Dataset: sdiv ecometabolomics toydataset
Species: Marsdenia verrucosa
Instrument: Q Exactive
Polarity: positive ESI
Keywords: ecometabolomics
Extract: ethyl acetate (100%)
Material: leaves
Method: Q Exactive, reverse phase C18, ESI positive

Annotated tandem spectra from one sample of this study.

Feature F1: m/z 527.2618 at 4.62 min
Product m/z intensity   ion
197.853     4
198.870     4
213.127     5           C15H17O+
221.959     5
329.083     4
347.166     5
365.172     7           C21H26NaO4+
449.230     16          C26H34NaO5+ (C2H6O3 lost)
467.242     40          C26H36NaO6+ (C2H4O2 lost)
527.261     100         C28H40NaO8+ (precursor)
Call: The ion is C28H40NaO8+. Estimated probability 0.96.

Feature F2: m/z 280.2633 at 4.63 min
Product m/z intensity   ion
55.055      28          C4H7+
67.055      72          C5H7+
69.071      47          C5H9+
81.071      91          C6H9+
83.086      39          C6H11+
95.086      100         C7H11+
109.102     43          C8H13+
245.227     39          C18H29+ (H2O + NH3 lost)
263.237     43          C18H31O+ (NH3 lost)
280.264     42          C18H34NO+ (precursor)
Call: The ion is C18H34NO+. Class: Fatty Acyls. Estimated probability 1.00.

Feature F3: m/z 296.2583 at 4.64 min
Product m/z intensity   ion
67.055      55          C5H7+
69.071      64          C5H9+
81.071      72          C6H9+
83.086      40          C6H11+
93.071      47          C7H9+
95.086      69          C7H11+
121.102     43
153.128     37          C10H17O+
279.232     100         C18H31O2+ (NH3 lost)
296.258     47          C18H34NO2+ (precursor)
Call: The ion is C18H34NO2+. Estimated probability 0.99.

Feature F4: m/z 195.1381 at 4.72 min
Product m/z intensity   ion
67.055      67          C5H7+
79.055      34          C6H7+
81.071      100         C6H9+
93.070      72          C7H9+
95.086      41          C7H11+
107.086     36          C8H11+ (C4H8O2 lost)
135.117     40          C10H15+ (C2H4O2 lost)
149.133     36          C11H17+ (CH2O2 lost)
163.039     97
195.138     34          C12H19O2+ (precursor)
Call: The ion is C12H19O2+. Estimated probability 1.00.

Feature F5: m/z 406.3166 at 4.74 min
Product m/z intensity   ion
67.055      99          C5H7+
81.071      87          C6H9+
95.086      80          C7H11+
109.102     100         C8H13+
121.102     26
229.144     72
245.226     64          C18H29+
263.237     97          C18H31O+
337.274     36
355.283     29
Call: Ion C21H44NO6+, likely [M+NH4]+ of C21H40O6; structure open. Estimated probability 0.94.

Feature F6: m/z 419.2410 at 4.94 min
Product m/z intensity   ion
137.060     13          C8H9O2+
279.158     4
317.173     100         C17H26NaO4+
319.195     6
337.205     8
377.803     3
377.846     5
419.241     68          C22H36NaO6+ (precursor)
Call: Ion C22H36NaO6+, likely [M+Na]+ of C22H36O6; structure open. Estimated probability 0.94.

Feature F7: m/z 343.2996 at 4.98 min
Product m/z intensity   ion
81.071      43          C6H9+
95.086      70          C7H11+
109.102     46          C8H13+
121.101     28
123.117     28          C9H15+
135.117     25          C10H15+
137.133     36          C10H17+
149.133     26          C11H17+
325.289     68          C24H37+ (H2O lost)
343.299     100         C24H39O+ (precursor)
Call: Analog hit: 24(S)-hydroxycholesterol | CC(C)C(O)CCC(C)C1CCC2C3CC=C4CC(O)CCC4(C)C3CCC12C | [M+H-H2O]+ | delta -42.0470 | -C3H6. Ion formula C24H39O+.

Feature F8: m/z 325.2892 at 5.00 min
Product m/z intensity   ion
81.071      17          C6H9+
95.086      24          C7H11+
107.086     20          C8H11+
109.102     19          C8H13+
119.086     15          C9H11+
121.102     20
133.102     15
187.148     16          C14H19+
201.164     15          C15H21+
325.289     100         C24H37+ (precursor)
Call: The ion is C24H37+. Estimated probability 0.94.

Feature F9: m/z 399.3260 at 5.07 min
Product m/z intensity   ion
81.071      29          C6H9+
109.102     32          C8H13+
127.112     28          C8H15O+
133.102     28
147.117     31          C11H15+
159.117     65          C12H15+
161.133     32          C12H17+
173.133     34          C13H17+
381.315     100         C27H41O+ (H2O lost)
399.327     69          C27H43O2+ (precursor)
Call: The ion is C27H43O2+. Class: Steroids and steroid derivatives. Estimated probability 1.00.

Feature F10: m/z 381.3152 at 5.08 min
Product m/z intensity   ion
81.070      20          C6H9+
127.112     21          C8H15O+
133.101     20
145.101     25          C11H13+
147.117     22          C11H15+
159.117     46          C12H15+
161.133     23          C12H17+
173.133     19          C13H17+
199.148     19          C15H19+
381.315     100         C27H41O+ (precursor)
Call: The ion is C27H41O+. Class: Steroids and steroid derivatives. Estimated probability 1.00. Possibly an in-source product of F9.

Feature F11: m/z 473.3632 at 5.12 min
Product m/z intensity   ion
69.071      8           C5H9+
81.071      16          C6H9+
105.071     26          C8H9+
119.086     20          C9H11+
121.102     13
161.133     40          C12H17+
207.138     100         C13H19O2+
377.889     12
413.306     19          C27H41O3+ (C3H8O lost)
473.367     27          C30H49O4+ (precursor)
Call: The ion is C30H49O4+. Estimated probability 1.00.

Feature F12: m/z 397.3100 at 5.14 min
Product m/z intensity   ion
81.071      30          C6H9+
95.086      36          C7H11+
107.086     42          C8H11+
119.086     33          C9H11+
121.102     29
135.117     30          C10H15+
147.117     49          C11H15+
161.132     42          C12H17+
191.180     66          C14H23+
397.311     100         C27H41O2+ (precursor)
Call: The ion is C27H41O2+. Estimated probability 0.99.
